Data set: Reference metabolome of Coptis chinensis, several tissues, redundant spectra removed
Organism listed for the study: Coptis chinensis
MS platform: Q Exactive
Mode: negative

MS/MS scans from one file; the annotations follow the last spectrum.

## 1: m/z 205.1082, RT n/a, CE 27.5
SHORT, <5% at m/z 87.0087 [C3H3O3-] / 117.0346 [C8H5O-] / 187.0977 [C9H15O4-].
MEDIUM, 5-25% at m/z 59.0138 [C2H3O2-] / 72.9931 [C2HO3-] / 85.0294 [C4H5O2-] / 161.0243 / 177.0195.
TALL, >25% at m/z 75.0087 [C2H3O3-] / 205.1080 [C9H17O5- precursor].
## 2: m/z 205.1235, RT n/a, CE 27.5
SHORT, <5% at m/z 59.0138 [C2H3O2-] / 87.0084 / 93.0347 [C6H5O-] / 173.0463.
MEDIUM, 5-25% at m/z 127.0399 / 150.0688 [C9H10O2-•] / 161.0612 [C10H9O2-] / 161.1336 [C12H17-] / 175.0036 / 190.0278.
TALL, >25% at m/z 85.0294 [C4H5O2-] / 205.1232 [C13H17O2- precursor].
## 3: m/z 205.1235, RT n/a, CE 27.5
SHORT, <5% at m/z 52.9129 / 74.0859.
MEDIUM, 5-25% at m/z 59.0137 [C2H3O2-] / 87.0088 / 93.0348 [C6H5O-] / 93.0710 [C7H9-] / 105.0704 [C8H9-] / 127.0400 / 148.0630 / 150.0685 [C9H10O2-•] / 161.1338 [C12H17-] / 189.2167.
TALL, >25% at m/z 85.0294 [C4H5O2-] / 205.1236 [C13H17O2- precursor].
## 4: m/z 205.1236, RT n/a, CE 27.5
SHORT, <5% at m/z 121.0291 [C7H5O2-] / 175.0039.
MEDIUM, 5-25% at m/z 59.0138 [C2H3O2-] / 87.0086 / 93.0346 [C6H5O-] / 117.0344 [C8H5O-] / 150.0686 [C9H10O2-•] / 173.0456 / 190.0272.
TALL, >25% at m/z 85.0294 [C4H5O2-] / 127.0402 / 145.0296 / 161.1335 [C12H17-] / 205.1233 [C13H17O2- precursor].
## 5: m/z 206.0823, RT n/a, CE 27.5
MEDIUM, 5-25% at m/z 58.0298 [C2H4NO-] / 70.0297 [C3H4NO-] / 91.0553 [C7H7- (piece *Cc1ccccc1)].
TALL, >25% at m/z 147.0451 [C9H7O2- (piece *C(Cc1ccccc1)C(=O)O)] / 164.0718 [C9H10NO2-] / 206.0826 [C11H12NO3- precursor].
## 6: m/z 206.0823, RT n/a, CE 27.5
MEDIUM, 5-25% at m/z 58.0298 [C2H4NO-] / 70.0297 [C3H4NO-] / 91.0553 [C7H7- (piece *Cc1ccccc1)].
TALL, >25% at m/z 147.0452 [C9H7O2- (piece *C(Cc1ccccc1)C(=O)O)] / 164.0718 [C9H10NO2-] / 206.0823 [C11H12NO3- precursor].
## 7: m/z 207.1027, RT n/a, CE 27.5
SHORT, <5% at m/z 145.1022 [C11H13-] / 177.0195.
MEDIUM, 5-25% at m/z 79.9574 / 106.0425 / 107.0504 [C7H7O-] / 192.0430 / 207.1024 [C12H15O3- precursor].
TALL, >25% at m/z 93.0344 [C6H5O-] / 163.1128 [C11H15O-].
## 8: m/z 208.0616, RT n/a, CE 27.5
SHORT, <5% at m/z 121.0291 [C7H5O2-].
MEDIUM, 5-25% at m/z 106.0427 / 164.0718 [C9H10NO2-] / 208.0617 [C10H10NO4- precursor].
TALL, >25% at m/z 107.0502 [C7H7O-] / 136.0768 [C8H10NO-].

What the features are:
1 (205.1082): C9H17O5-; most likely C9H18O5 as [M-H]-. No structure assigned. Estimated probability 0.98.
Ranked candidates for C9H18O5 [M-H]-: 8% CCCCCC(O)C(O)C(O)C(=O)O (in silico); 4% 2,3,4-trihydroxy-6,6-dimethylheptanoic acid, CC(C)(C)CC(O)C(O)C(O)C(=O)O; 88% other
2 (205.1235): Ion formula C13H17O2-; adduct and structure open. Estimated probability 1.00.
3 (205.1235): Ion formula C13H17O2-; adduct and structure open. Estimated probability 1.00.
4 (205.1236): Ion formula C13H17O2-; adduct and structure open.
5 (206.0823): [M-H]- of N-acetylphenylalanine (C11H13NO3); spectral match. CC(=O)NC(Cc1ccccc1)C(=O)O
6 (206.0823): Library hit: N-acetylphenylalanine; C11H13NO3; [M-H]-; C(=O)(O)C(Cc1ccccc1)NC(C)=O.
7 (207.1027): Ion formula C12H15O3-; adduct and structure open.
8 (208.0616): Ion formula C10H10NO4-; adduct and structure open. Estimated probability 1.00.
